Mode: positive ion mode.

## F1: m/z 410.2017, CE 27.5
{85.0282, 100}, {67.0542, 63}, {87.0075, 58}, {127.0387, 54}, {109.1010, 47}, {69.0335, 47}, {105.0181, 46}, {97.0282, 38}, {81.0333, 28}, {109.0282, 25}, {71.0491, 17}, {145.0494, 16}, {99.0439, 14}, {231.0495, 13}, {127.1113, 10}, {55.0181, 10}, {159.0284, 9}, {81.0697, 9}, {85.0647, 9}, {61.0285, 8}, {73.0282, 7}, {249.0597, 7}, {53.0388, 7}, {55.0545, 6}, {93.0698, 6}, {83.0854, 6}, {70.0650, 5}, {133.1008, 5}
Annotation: Ion C17H32NO10+, likely [M+NH4]+ of C17H28O10; structure open. (p = 0.99).
Peak assignments: m/z 53.0388 C4H5+; m/z 55.0181 C3H3O+; m/z 55.0545 C4H7+; m/z 61.0285 C2H5O2+; m/z 67.0542 C5H7+; m/z 69.0335 C4H5O+; m/z 71.0491 C4H7O+; m/z 73.0282 C3H5O2+; m/z 81.0333 C5H5O+; m/z 81.0697 C6H9+; m/z 83.0854 C6H11+; m/z 85.0282 C4H5O2+; m/z 85.0647 C5H9O+; m/z 87.0075 C3H3O3+; m/z 93.0698 C7H9+; m/z 97.0282 C5H5O2+; m/z 99.0439 C5H7O2+; m/z 105.0181 C3H5O4+; m/z 109.0282 C6H5O2+; m/z 109.1010 C8H13+; m/z 127.0387 C6H7O3+; m/z 127.1113 C8H15O+; m/z 133.1008 C10H13+; m/z 145.0494 C6H9O4+; m/z 159.0284 C6H7O5+; m/z 249.0597 C9H13O8+

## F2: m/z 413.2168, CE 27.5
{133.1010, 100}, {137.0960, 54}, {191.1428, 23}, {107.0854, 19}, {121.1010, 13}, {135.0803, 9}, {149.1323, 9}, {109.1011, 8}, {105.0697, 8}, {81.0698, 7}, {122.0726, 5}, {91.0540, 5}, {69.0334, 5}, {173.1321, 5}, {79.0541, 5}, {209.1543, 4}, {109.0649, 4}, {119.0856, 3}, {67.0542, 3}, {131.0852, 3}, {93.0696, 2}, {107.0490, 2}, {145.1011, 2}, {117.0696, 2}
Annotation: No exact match. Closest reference: a known compound, CC(=O)CCC1=C(C)C(OC2OC(CO)C(O)C(O)C2O)C(O)CC1(C)C ([M+H-H2O]+ 371.2064), shifted by +42.0106 (+C2H2O). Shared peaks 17, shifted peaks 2. Ion formula C21H33O8+. The scaffold is a hypothesis. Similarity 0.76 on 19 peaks.
Peak assignments: m/z 81.0698 C6H9+; m/z 91.0540 C7H7+; m/z 93.0696 C7H9+; m/z 105.0697 C8H9+; m/z 107.0854 C8H11+; m/z 109.1011 C8H13+; m/z 117.0696 C9H9+; m/z 119.0856 C9H11+; m/z 121.1010 C9H13+; m/z 131.0852 C10H11+; m/z 133.1010 C10H13+; m/z 135.0803 C9H11O+; m/z 137.0960 C9H13O+; m/z 145.1011 C11H13+; m/z 149.1323 C11H17+; m/z 173.1321 C13H17+; m/z 191.1428 C13H19O+

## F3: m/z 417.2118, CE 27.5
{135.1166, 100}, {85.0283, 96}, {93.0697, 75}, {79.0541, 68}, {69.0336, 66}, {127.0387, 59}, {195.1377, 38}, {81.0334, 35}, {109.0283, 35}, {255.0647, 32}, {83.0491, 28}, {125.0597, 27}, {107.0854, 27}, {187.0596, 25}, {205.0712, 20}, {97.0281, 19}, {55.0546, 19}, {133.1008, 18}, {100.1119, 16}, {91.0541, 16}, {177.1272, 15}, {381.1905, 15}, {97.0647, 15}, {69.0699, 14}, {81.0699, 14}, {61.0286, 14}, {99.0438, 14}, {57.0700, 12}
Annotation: Ion C20H33O9+, likely [M+H]+ of C20H32O9; structure open. (p = 0.92).
Peak assignments: m/z 55.0546 C4H7+; m/z 57.0700 C4H9+; m/z 61.0286 C2H5O2+; m/z 69.0336 C4H5O+; m/z 69.0699 C5H9+; m/z 79.0541 C6H7+; m/z 81.0334 C5H5O+; m/z 81.0699 C6H9+; m/z 83.0491 C5H7O+; m/z 85.0283 C4H5O2+; m/z 91.0541 C7H7+; m/z 93.0697 C7H9+; m/z 97.0281 C5H5O2+; m/z 97.0647 C6H9O+; m/z 99.0438 C5H7O2+; m/z 107.0854 C8H11+; m/z 109.0283 C6H5O2+; m/z 125.0597 C7H9O2+; m/z 127.0387 C6H7O3+; m/z 133.1008 C10H13+; m/z 135.1166 C10H15+; m/z 177.1272 C12H17O+; m/z 187.0596 C8H11O5+; m/z 195.1377 C12H19O2+; m/z 205.0712 C8H13O6+; m/z 381.1905 C20H29O7+
Candidates for C20H32O9 [M+H]+, with the chance of each: CCC=CCC1C(CC(=O)O)CCC1OC1OC(COC(C)=O)C(O)C(O)C1O (in silico), p=11%; C=C(C)C(COC1OC(COC(C)=O)C(O)C(O)C1O)CC(OC(C)=O)C(=C)C, p=6%; something else, p=83%

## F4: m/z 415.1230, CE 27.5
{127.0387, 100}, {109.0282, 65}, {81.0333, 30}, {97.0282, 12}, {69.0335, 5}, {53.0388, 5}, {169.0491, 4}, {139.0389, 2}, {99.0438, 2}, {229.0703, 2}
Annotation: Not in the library, but it fragments like Licoagroside B (Cc1occc(=O)c1OC1OC(COC(=O)CC(C)(O)CC(=O)O)C(O)C(O)C1O) offset by -18.0106 = -H2O. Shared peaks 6, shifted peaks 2. Ion formula C18H23O11+. The link is tentative. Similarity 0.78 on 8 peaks.
Peak assignments: m/z 53.0388 C4H5+; m/z 69.0335 C4H5O+; m/z 81.0333 C5H5O+; m/z 97.0282 C5H5O2+; m/z 99.0438 C5H7O2+; m/z 109.0282 C6H5O2+; m/z 127.0387 C6H7O3+; m/z 169.0491 C8H9O4+

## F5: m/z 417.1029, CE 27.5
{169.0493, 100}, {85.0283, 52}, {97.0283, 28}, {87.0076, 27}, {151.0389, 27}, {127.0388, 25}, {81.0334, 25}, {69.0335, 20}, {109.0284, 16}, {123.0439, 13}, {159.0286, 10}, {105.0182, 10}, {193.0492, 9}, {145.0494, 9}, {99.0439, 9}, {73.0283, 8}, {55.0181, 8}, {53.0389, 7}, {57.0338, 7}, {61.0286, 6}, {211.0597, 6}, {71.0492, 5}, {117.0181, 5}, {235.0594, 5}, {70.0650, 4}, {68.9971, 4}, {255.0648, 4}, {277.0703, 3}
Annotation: Composition C17H21O12+; not identified further. (p = 1.00).
Peak assignments: m/z 53.0389 C4H5+; m/z 55.0181 C3H3O+; m/z 57.0338 C3H5O+; m/z 61.0286 C2H5O2+; m/z 69.0335 C4H5O+; m/z 71.0492 C4H7O+; m/z 73.0283 C3H5O2+; m/z 81.0334 C5H5O+; m/z 85.0283 C4H5O2+; m/z 87.0076 C3H3O3+; m/z 97.0283 C5H5O2+; m/z 99.0439 C5H7O2+; m/z 105.0182 C3H5O4+; m/z 109.0284 C6H5O2+; m/z 117.0181 C4H5O4+; m/z 123.0439 C7H7O2+; m/z 127.0388 C6H7O3+; m/z 145.0494 C6H9O4+; m/z 151.0389 C8H7O3+; m/z 159.0286 C6H7O5+; m/z 169.0493 C8H9O4+; m/z 193.0492 C10H9O4+; m/z 211.0597 C10H11O5+; m/z 235.0594 C12H11O5+

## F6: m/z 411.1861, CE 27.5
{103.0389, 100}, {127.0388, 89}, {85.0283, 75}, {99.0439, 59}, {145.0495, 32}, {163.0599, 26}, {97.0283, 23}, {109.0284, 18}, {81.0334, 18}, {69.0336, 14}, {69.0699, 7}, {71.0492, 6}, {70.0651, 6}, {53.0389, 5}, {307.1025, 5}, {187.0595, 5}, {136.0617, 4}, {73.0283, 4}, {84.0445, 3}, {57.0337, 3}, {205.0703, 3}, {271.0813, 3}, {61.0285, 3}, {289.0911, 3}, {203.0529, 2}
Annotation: Ion C17H31O11+, likely [M+H]+ of C17H30O11; structure open. (p = 0.95).
Peak assignments: m/z 53.0389 C4H5+; m/z 69.0336 C4H5O+; m/z 69.0699 C5H9+; m/z 71.0492 C4H7O+; m/z 81.0334 C5H5O+; m/z 85.0283 C4H5O2+; m/z 97.0283 C5H5O2+; m/z 99.0439 C5H7O2+; m/z 103.0389 C4H7O3+; m/z 109.0284 C6H5O2+; m/z 127.0388 C6H7O3+; m/z 145.0495 C6H9O4+; m/z 163.0599 C6H11O5+; m/z 187.0595 C8H11O5+; m/z 307.1025 C12H19O9+
Candidates for C17H30O11 [M+H]+, with the chance of each: CC(O)CC(C)OC1OC(COC(=O)CC(C)(O)CC(=O)O)C(O)C(O)C1O (in silico), p=13%; something else, p=87%

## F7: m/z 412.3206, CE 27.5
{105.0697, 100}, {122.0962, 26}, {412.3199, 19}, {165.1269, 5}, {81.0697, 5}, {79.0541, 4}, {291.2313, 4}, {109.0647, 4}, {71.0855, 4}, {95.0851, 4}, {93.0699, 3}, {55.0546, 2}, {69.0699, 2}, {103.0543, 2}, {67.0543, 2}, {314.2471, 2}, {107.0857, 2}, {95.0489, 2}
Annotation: Composition C27H42NO2+; not identified further. (p = 0.93).
Peak assignments: m/z 79.0541 C6H7+; m/z 81.0697 C6H9+; m/z 105.0697 C8H9+; m/z 109.0647 C7H9O+; m/z 122.0962 C8H12N+; m/z 165.1269 C11H17O+; m/z 291.2313 C19H31O2+; m/z 412.3199 C27H42NO2+ (precursor)

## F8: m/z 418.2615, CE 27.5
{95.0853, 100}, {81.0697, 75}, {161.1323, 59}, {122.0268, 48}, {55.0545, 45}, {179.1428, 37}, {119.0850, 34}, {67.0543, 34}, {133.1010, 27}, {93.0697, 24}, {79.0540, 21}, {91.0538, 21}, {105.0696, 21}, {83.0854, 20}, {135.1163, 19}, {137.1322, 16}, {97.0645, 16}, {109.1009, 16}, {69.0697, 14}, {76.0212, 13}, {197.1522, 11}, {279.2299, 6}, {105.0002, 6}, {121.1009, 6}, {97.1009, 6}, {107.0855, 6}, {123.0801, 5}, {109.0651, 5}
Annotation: Ion C21H40NO5S+, likely [M+H]+ of C21H39NO5S; structure open. (p = 0.96).
Peak assignments: m/z 55.0545 C4H7+; m/z 67.0543 C5H7+; m/z 69.0697 C5H9+; m/z 76.0212 C2H6NS+; m/z 79.0540 C6H7+; m/z 81.0697 C6H9+; m/z 83.0854 C6H11+; m/z 91.0538 C7H7+; m/z 93.0697 C7H9+; m/z 95.0853 C7H11+; m/z 97.0645 C6H9O+; m/z 97.1009 C7H13+; m/z 105.0002 C3H5O2S+; m/z 105.0696 C8H9+; m/z 107.0855 C8H11+; m/z 109.0651 C7H9O+; m/z 109.1009 C8H13+; m/z 119.0850 C9H11+; m/z 121.1009 C9H13+; m/z 122.0268 C3H8NO2S+; m/z 123.0801 C8H11O+; m/z 133.1010 C10H13+; m/z 135.1163 C10H15+; m/z 137.1322 C10H17+; m/z 161.1323 C12H17+; m/z 179.1428 C12H19O+

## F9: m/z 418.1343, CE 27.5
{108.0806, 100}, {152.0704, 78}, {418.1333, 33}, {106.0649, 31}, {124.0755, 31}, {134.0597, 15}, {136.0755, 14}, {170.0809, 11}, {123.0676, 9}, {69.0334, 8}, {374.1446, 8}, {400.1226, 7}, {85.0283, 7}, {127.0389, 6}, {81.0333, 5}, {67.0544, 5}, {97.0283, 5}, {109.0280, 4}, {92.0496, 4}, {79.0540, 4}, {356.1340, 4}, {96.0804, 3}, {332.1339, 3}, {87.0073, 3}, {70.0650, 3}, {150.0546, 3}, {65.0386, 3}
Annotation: Composition C17H24NO11+; not identified further. (p = 1.00).
Peak assignments: m/z 67.0544 C5H7+; m/z 69.0334 C4H5O+; m/z 81.0333 C5H5O+; m/z 85.0283 C4H5O2+; m/z 97.0283 C5H5O2+; m/z 106.0649 C7H8N+; m/z 108.0806 C7H10N+; m/z 109.0280 C6H5O2+; m/z 124.0755 C7H10NO+; m/z 127.0389 C6H7O3+; m/z 134.0597 C8H8NO+; m/z 136.0755 C8H10NO+; m/z 152.0704 C8H10NO2+; m/z 170.0809 C8H12NO3+; m/z 374.1446 C16H24NO9+; m/z 400.1226 C17H22NO10+; m/z 418.1333 C17H24NO11+ (precursor)

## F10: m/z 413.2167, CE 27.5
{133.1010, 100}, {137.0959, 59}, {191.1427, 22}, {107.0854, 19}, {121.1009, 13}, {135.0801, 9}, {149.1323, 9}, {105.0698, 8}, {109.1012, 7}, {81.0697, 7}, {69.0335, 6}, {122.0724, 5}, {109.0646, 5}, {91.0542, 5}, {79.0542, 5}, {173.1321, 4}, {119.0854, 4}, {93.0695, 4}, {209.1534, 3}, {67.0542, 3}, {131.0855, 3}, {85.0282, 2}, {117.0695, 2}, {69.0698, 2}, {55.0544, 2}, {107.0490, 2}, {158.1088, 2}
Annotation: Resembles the [M+H-H2O]+ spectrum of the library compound (CC(=O)CCC1=C(C)C(OC2OC(CO)C(O)C(O)C2O)C(O)CC1(C)C, m/z 371.2064); the precursor differs by +C2H2O. 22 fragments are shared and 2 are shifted. That gives C21H33O8+. The link is tentative. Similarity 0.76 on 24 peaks.
Peak assignments: m/z 79.0542 C6H7+; m/z 81.0697 C6H9+; m/z 85.0282 C4H5O2+; m/z 91.0542 C7H7+; m/z 93.0695 C7H9+; m/z 105.0698 C8H9+; m/z 107.0854 C8H11+; m/z 109.0646 C7H9O+; m/z 109.1012 C8H13+; m/z 117.0695 C9H9+; m/z 119.0854 C9H11+; m/z 121.1009 C9H13+; m/z 131.0855 C10H11+; m/z 133.1010 C10H13+; m/z 135.0801 C9H11O+; m/z 137.0959 C9H13O+; m/z 149.1323 C11H17+; m/z 173.1321 C13H17+; m/z 191.1427 C13H19O+; m/z 209.1534 C13H21O2+

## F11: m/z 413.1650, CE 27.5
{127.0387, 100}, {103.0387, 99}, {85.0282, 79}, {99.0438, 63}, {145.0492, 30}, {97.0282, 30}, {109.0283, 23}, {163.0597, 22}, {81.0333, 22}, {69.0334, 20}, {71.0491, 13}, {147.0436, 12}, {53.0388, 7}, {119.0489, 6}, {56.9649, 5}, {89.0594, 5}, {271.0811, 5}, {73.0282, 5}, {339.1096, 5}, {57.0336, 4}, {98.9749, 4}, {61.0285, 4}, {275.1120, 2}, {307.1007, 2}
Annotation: Ion C16H29O12+, likely [M+H]+ of C16H28O12; structure open. (p = 0.97).
Peak assignments: m/z 53.0388 C4H5+; m/z 57.0336 C3H5O+; m/z 69.0334 C4H5O+; m/z 71.0491 C4H7O+; m/z 73.0282 C3H5O2+; m/z 81.0333 C5H5O+; m/z 85.0282 C4H5O2+; m/z 89.0594 C4H9O2+; m/z 97.0282 C5H5O2+; m/z 99.0438 C5H7O2+; m/z 103.0387 C4H7O3+; m/z 109.0283 C6H5O2+; m/z 119.0489 C8H7O+; m/z 127.0387 C6H7O3+; m/z 145.0492 C6H9O4+; m/z 147.0436 C9H7O2+; m/z 163.0597 C6H11O5+

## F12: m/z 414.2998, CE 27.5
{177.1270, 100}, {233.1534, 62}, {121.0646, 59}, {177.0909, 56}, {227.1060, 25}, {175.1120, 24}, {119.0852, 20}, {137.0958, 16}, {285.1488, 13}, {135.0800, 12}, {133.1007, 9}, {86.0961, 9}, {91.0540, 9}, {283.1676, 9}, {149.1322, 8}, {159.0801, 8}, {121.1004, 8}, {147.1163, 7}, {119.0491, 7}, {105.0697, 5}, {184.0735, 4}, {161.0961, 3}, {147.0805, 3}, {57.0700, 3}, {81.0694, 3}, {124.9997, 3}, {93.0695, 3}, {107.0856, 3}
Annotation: Composition C26H40NO3+; not identified further. (p = 0.99).
Peak assignments: m/z 91.0540 C7H7+; m/z 105.0697 C8H9+; m/z 119.0491 C8H7O+; m/z 119.0852 C9H11+; m/z 121.0646 C8H9O+; m/z 121.1004 C9H13+; m/z 133.1007 C10H13+; m/z 135.0800 C9H11O+; m/z 137.0958 C9H13O+; m/z 147.1163 C11H15+; m/z 149.1322 C11H17+; m/z 159.0801 C11H11O+; m/z 175.1120 C12H15O+; m/z 177.0909 C11H13O2+; m/z 177.1270 C12H17O+; m/z 227.1060 C15H15O2+; m/z 233.1534 C15H21O2+; m/z 285.1488 C18H21O3+

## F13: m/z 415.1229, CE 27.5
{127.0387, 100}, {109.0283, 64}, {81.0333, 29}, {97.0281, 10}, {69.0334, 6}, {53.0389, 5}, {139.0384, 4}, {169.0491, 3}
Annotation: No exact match. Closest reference: Licoagroside B, Cc1occc(=O)c1OC1OC(COC(=O)CC(C)(O)CC(=O)O)C(O)C(O)C1O ([M+H]+ 433.1341), shifted by -18.0106 (-H2O). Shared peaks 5, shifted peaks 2. Ion formula C18H23O11+. The scaffold is a hypothesis. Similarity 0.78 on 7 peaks.
Peak assignments: m/z 53.0389 C4H5+; m/z 69.0334 C4H5O+; m/z 81.0333 C5H5O+; m/z 97.0281 C5H5O2+; m/z 109.0283 C6H5O2+; m/z 127.0387 C6H7O3+; m/z 169.0491 C8H9O4+

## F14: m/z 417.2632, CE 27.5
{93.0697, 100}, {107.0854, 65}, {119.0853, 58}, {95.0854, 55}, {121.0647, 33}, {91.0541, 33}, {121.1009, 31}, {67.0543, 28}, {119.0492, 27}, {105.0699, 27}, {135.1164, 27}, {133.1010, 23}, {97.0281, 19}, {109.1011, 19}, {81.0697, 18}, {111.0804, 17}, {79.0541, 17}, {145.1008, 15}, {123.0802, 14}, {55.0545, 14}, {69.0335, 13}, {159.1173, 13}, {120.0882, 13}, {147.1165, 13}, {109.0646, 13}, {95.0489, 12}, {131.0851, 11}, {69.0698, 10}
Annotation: Composition C25H37O5+; not identified further. (p = 1.00).
Peak assignments: m/z 55.0545 C4H7+; m/z 67.0543 C5H7+; m/z 69.0335 C4H5O+; m/z 69.0698 C5H9+; m/z 79.0541 C6H7+; m/z 81.0697 C6H9+; m/z 91.0541 C7H7+; m/z 93.0697 C7H9+; m/z 95.0489 C6H7O+; m/z 95.0854 C7H11+; m/z 97.0281 C5H5O2+; m/z 105.0699 C8H9+; m/z 107.0854 C8H11+; m/z 109.0646 C7H9O+; m/z 109.1011 C8H13+; m/z 111.0804 C7H11O+; m/z 119.0492 C8H7O+; m/z 119.0853 C9H11+; m/z 121.0647 C8H9O+; m/z 121.1009 C9H13+; m/z 123.0802 C8H11O+; m/z 131.0851 C10H11+; m/z 133.1010 C10H13+; m/z 135.1164 C10H15+; m/z 145.1008 C11H13+; m/z 147.1165 C11H15+; m/z 159.1173 C12H15+

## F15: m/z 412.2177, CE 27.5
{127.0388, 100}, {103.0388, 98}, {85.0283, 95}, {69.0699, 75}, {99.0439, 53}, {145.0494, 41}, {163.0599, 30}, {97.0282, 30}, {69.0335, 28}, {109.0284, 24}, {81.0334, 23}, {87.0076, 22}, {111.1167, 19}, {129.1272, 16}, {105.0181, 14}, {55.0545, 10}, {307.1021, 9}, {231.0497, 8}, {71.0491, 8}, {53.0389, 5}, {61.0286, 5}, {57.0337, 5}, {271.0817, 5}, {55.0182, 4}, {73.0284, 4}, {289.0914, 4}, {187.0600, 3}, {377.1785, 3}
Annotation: Ion C17H34NO10+, likely [M+NH4]+ of C17H30O10; structure open. (p = 0.97).
Peak assignments: m/z 53.0389 C4H5+; m/z 55.0182 C3H3O+; m/z 55.0545 C4H7+; m/z 57.0337 C3H5O+; m/z 61.0286 C2H5O2+; m/z 69.0335 C4H5O+; m/z 69.0699 C5H9+; m/z 71.0491 C4H7O+; m/z 73.0284 C3H5O2+; m/z 81.0334 C5H5O+; m/z 85.0283 C4H5O2+; m/z 87.0076 C3H3O3+; m/z 97.0282 C5H5O2+; m/z 99.0439 C5H7O2+; m/z 103.0388 C4H7O3+; m/z 105.0181 C3H5O4+; m/z 109.0284 C6H5O2+; m/z 111.1167 C8H15+; m/z 127.0388 C6H7O3+; m/z 129.1272 C8H17O+; m/z 145.0494 C6H9O4+; m/z 163.0599 C6H11O5+

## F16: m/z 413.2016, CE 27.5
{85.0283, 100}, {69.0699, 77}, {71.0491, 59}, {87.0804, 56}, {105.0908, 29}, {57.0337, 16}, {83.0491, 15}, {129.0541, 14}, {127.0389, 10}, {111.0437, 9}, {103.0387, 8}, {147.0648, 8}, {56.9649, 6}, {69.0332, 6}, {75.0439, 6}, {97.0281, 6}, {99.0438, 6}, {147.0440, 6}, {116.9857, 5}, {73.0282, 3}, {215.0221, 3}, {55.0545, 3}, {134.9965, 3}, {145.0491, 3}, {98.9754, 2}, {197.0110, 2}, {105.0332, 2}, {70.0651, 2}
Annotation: Ion C17H33O11+, likely [M+H]+ of C17H32O11; structure open. (p = 0.99).
Peak assignments: m/z 57.0337 C3H5O+; m/z 69.0332 C4H5O+; m/z 69.0699 C5H9+; m/z 71.0491 C4H7O+; m/z 75.0439 C3H7O2+; m/z 83.0491 C5H7O+; m/z 85.0283 C4H5O2+; m/z 87.0804 C5H11O+; m/z 97.0281 C5H5O2+; m/z 99.0438 C5H7O2+; m/z 103.0387 C4H7O3+; m/z 105.0908 C5H13O2+; m/z 111.0437 C6H7O2+; m/z 127.0389 C6H7O3+; m/z 129.0541 C6H9O3+; m/z 147.0440 C9H7O2+; m/z 147.0648 C6H11O4+

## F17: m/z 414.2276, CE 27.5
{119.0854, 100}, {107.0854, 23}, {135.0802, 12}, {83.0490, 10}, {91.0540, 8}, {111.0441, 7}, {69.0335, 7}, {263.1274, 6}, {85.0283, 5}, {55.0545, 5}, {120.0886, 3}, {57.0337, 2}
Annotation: Composition C24H32NO5+; not identified further. (p = 0.96).
Peak assignments: m/z 55.0545 C4H7+; m/z 69.0335 C4H5O+; m/z 83.0490 C5H7O+; m/z 85.0283 C4H5O2+; m/z 91.0540 C7H7+; m/z 107.0854 C8H11+; m/z 111.0441 C6H7O2+; m/z 119.0854 C9H11+; m/z 135.0802 C9H11O+; m/z 263.1274 C15H19O4+

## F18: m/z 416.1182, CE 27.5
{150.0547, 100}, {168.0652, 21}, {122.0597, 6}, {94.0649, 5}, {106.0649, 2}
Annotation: Tentative composition C17H22NO11+. (p = 0.57).
Peak assignments: m/z 94.0649 C6H8N+; m/z 122.0597 C7H8NO+; m/z 150.0547 C8H8NO2+; m/z 168.0652 C8H10NO3+

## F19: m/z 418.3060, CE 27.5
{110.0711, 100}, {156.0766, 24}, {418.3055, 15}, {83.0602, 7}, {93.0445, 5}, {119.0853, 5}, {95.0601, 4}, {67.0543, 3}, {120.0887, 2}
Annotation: Ion C24H40N3O3+, likely [M+H]+ of C24H39N3O3; structure open. (p = 0.99).
Peak assignments: m/z 83.0602 C4H7N2+; m/z 93.0445 C5H5N2+; m/z 95.0601 C5H7N2+; m/z 110.0711 C5H8N3+; m/z 119.0853 C9H11+; m/z 156.0766 C6H10N3O2+; m/z 418.3055 C24H40N3O3+ (precursor)

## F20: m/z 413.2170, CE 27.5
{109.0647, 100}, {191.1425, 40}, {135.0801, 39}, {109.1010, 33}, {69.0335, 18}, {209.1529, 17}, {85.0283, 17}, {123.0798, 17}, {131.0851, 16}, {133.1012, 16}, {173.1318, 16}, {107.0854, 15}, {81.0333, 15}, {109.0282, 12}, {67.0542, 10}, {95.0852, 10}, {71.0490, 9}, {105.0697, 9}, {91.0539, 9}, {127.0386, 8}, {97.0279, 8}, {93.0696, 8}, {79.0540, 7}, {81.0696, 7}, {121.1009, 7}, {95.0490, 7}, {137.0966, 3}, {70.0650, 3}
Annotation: Ion C21H33O8+, likely [M+H]+ of C21H32O8; structure open. (p = 0.96).
Peak assignments: m/z 67.0542 C5H7+; m/z 69.0335 C4H5O+; m/z 71.0490 C4H7O+; m/z 79.0540 C6H7+; m/z 81.0333 C5H5O+; m/z 81.0696 C6H9+; m/z 85.0283 C4H5O2+; m/z 91.0539 C7H7+; m/z 93.0696 C7H9+; m/z 95.0490 C6H7O+; m/z 95.0852 C7H11+; m/z 97.0279 C5H5O2+; m/z 105.0697 C8H9+; m/z 107.0854 C8H11+; m/z 109.0282 C6H5O2+; m/z 109.0647 C7H9O+; m/z 109.1010 C8H13+; m/z 121.1009 C9H13+; m/z 123.0798 C8H11O+; m/z 127.0386 C6H7O3+; m/z 131.0851 C10H11+; m/z 133.1012 C10H13+; m/z 135.0801 C9H11O+; m/z 173.1318 C13H17+; m/z 191.1425 C13H19O+; m/z 209.1529 C13H21O2+
Candidates for C21H32O8 [M+H]+, with the chance of each: CC(=O)OCC1OC(OC(C)C=CC2C(C)=CC(=O)CC2(C)C)C(O)C(O)C1O, p=44%; something else, p=56%

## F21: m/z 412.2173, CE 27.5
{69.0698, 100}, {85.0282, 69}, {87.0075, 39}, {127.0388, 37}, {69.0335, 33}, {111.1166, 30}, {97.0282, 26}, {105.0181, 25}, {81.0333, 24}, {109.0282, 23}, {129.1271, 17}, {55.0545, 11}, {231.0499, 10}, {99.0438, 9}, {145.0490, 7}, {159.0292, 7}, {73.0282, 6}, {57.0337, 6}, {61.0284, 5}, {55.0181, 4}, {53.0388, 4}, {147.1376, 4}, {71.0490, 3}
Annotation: Ion C17H34NO10+, likely [M+NH4]+ of C17H30O10; structure open. (p = 0.99).
Peak assignments: m/z 55.0545 C4H7+; m/z 57.0337 C3H5O+; m/z 61.0284 C2H5O2+; m/z 69.0335 C4H5O+; m/z 69.0698 C5H9+; m/z 73.0282 C3H5O2+; m/z 81.0333 C5H5O+; m/z 85.0282 C4H5O2+; m/z 87.0075 C3H3O3+; m/z 97.0282 C5H5O2+; m/z 99.0438 C5H7O2+; m/z 105.0181 C3H5O4+; m/z 109.0282 C6H5O2+; m/z 111.1166 C8H15+; m/z 127.0388 C6H7O3+; m/z 129.1271 C8H17O+; m/z 145.0490 C6H9O4+; m/z 159.0292 C6H7O5+

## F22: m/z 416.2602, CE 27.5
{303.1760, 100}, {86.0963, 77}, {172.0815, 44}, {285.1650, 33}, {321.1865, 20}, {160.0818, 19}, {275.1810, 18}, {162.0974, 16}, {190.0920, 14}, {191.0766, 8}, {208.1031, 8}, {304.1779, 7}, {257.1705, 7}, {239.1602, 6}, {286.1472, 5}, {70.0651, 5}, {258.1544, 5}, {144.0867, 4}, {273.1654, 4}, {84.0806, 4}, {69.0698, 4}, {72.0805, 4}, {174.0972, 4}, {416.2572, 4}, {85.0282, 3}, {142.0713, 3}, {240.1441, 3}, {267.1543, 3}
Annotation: Not annotated.

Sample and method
Organism listed for the study: Glycine max
Mass spectrometer: Q Exactive
Dataset: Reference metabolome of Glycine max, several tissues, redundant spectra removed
